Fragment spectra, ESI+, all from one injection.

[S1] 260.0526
260.0523 1.000 "precursor",
232.0602 0.191,
147.1147 0.092,
147.0764 0.140,
130.0864 0.090 "C6H12NO2+ loss of C2H3KO4",
130.0516 0.095,
129.1039 0.133,
86.0964 0.589 "C5H12N+ loss of C3H3KO6",
84.0808 0.185 "C5H10N+ loss of C3H5KO6",
72.0810 0.088 "C4H10N+ loss of C4H5KO6"
Interpretation: C8H15KNO6+; most likely C8H15NO6 as [M+K]+. No structure assigned. This ion alone may not settle the call. (p = 0.91). Elutes at 0.3 min.

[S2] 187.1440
147.1128 0.129 "C6H15N2O2+ loss of C3H4",
142.1227 0.356 "C8H16NO+ loss of CH3NO",
130.0864 0.136 "C6H12NO2+ loss of C3H7N",
129.1023 0.115 "C6H13N2O+ loss of C3H6O",
116.0706 0.210 "C5H10NO2+ loss of C4H9N",
86.0964 1.000 "C5H12N+ loss of C4H7NO2",
84.0808 0.174 "C5H10N+ loss of C4H9NO2",
72.0810 0.163 "C4H10N+ loss of C5H9NO2",
70.0654 0.082 "C4H8N+ loss of C5H11NO2",
69.0701 0.071 "C5H9+ loss of C4H10N2O2"
Interpretation: The ion is C9H19N2O2+. (p = 0.96). Elutes at 0.5 min.

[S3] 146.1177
146.1176 0.186 "precursor",
130.0864 0.392 "C6H12NO2+ loss of CH4",
130.0500 0.417,
102.0549 0.291 "C4H8NO2+ loss of C3H8",
100.1120 0.269 "C6H14N+ loss of CH2O2",
87.0440 0.130,
86.0964 1.000 "C5H12N+ loss of C2H4O2",
84.0808 0.985 "C5H10N+ loss of C2H6O2",
84.0444 0.980 "C4H6NO+ loss of C3H10O",
72.0810 0.363 "C4H10N+ loss of C3H6O2"
Interpretation: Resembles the [M+H]+ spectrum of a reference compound (CC(O)CNC(C)C(=O)O, m/z 148.0968); the precursor differs by +CH2 -O. Ion C7H16NO2+, neutral C7H15NO2. The scaffold is a hypothesis. Elutes at 0.8 min.

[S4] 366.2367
366.2360 1.000 "precursor",
253.1521 0.445 "C11H22N2NaO3+ loss of C6H11NO",
154.0841 0.177 "C6H13NNaO2+",
129.1024 0.103 "C6H13N2O+",
120.0809 0.203 "C8H10N+",
110.0714 0.115 "C5H8N3+",
86.0965 0.415 "C5H12N+",
84.0808 0.095 "C5H10N+",
72.0811 0.260 "C4H10N+",
70.0654 0.290 "C4H8N+"
Interpretation: C17H33N3NaO4+; most likely C17H33N3O4 as [M+Na]+. No structure assigned. (p = 0.90). Elutes at 2.4 min.

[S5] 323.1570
211.1057 0.032,
183.0848 0.073,
182.0814 0.807 "C9H12NO3+ loss of C7H11NO2",
165.0741 0.090,
164.0706 1.000 "C9H10NO2+ loss of C7H13NO3",
138.0916 0.056 "C8H12NO+ loss of C8H11NO4",
136.0759 0.095 "C8H10NO+ loss of C8H13NO4",
124.0759 0.217 "C7H10NO+ loss of C9H13NO4",
86.0965 0.068 "C5H12N+",
70.0654 0.035
Interpretation: The ion is C16H23N2O5+. (p = 0.98). Elutes at 2.4 min.

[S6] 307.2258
272.2087 0.282,
271.2050 0.961 "C19H27O+ loss of 2 H2O",
253.1948 1.000 "C19H25+ loss of 3 H2O",
189.1276 0.326 "C13H17O+ loss of C6H14O2",
171.1168 0.273,
166.0862 0.261,
159.1168 0.565 "C12H15+ loss of C7H16O3",
145.1014 0.260 "C11H13+ loss of C8H18O3",
81.0700 0.532 "C6H9+",
59.0495 0.315 "C3H7O+"
Interpretation: C19H31O3+; most likely C19H30O3 as [M+H]+. No structure assigned. Likely class: Steroids and steroid derivatives. (p = 0.96). Elutes at 2.8 min.
Structure candidates for C19H30O3 [M+H]+, most likely first: CC12CC(O)C3C(CCC4CC(O)CCC43C)C1CCC2=O (0.12); Androstenetriol, CC12CCC(O)CC1=CCC1C2CCC2(C)C(O)C(O)CC12 (0.12); 3beta,7alpha-dihydroxy-5alpha-androstan-17-one, CC12CCC3C(C(O)CC4CC(O)CCC43C)C1CCC2=O (0.07); CC12CCC(O)CC1=CCC1C2CCC2(C)C(O)CC(O)C12 (0.05); CC12CCC3C(CC(O)C4CC(O)CCC43C)C1CCC2=O (0.04); something else (0.60)

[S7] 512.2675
476.2471 0.181 "C26H38NO5S+ loss of 2 H2O",
351.2320 0.229 "C24H31O2+ loss of C2H11NO5S",
335.2359 0.098 "C24H31O+ loss of C2H11NO6S",
333.2208 0.305 "C24H29O+ loss of C2H13NO6S",
227.1468 0.108 "C13H23OS+",
210.1360 0.186,
209.1326 1.000 "C16H17+",
126.0221 0.448 "C2H8NO3S+",
86.0965 0.141 "C5H12N+",
70.0654 0.148 "C4H8N+"
Interpretation: Tentative composition C26H42NO7S+. (p = 0.78). Elutes at 2.9 min.

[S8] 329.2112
329.2157 1.000,
311.1991 0.678 "C21H27O2+ loss of H2O",
265.1988 0.259,
209.1327 0.242 "C16H17+ loss of C5H12O3",
173.1326 0.292 "C13H17+ loss of C8H12O3",
159.1167 0.454 "C12H15+ loss of C9H14O3",
147.1169 0.386 "C11H15+ loss of C10H14O3",
145.1013 0.410 "C11H13+ loss of C10H16O3",
105.0699 0.213 "C8H9+",
81.0700 0.230 "C6H9+"
Interpretation: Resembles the [M+H-H2O]+ spectrum of Gitoxigenin (CC12CCC(O)CC1CCC1C2CCC2(C)C(C3=CC(=O)OC3)C(O)CC12O, m/z 373.2373); the precursor differs by -C2H4O. That gives C21H29O3+. The formula is firmer than the structure. Elutes at 2.9 min.

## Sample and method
Species: Mus musculus
MS platform: Q-Exactive
Preparation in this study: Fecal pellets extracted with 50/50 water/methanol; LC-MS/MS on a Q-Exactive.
This injection: setting: On counter; time: collection 6; extract: 50/50 water/methanol; dose: 6 weeks; material: feces; cage: 8; latitude and longitude as deposited: 32.84 N, 117.26 W; medium: high-fat diet; treatment: room air control; genotype: LDLR knockout
Study: Mouse Fecal Metabolites
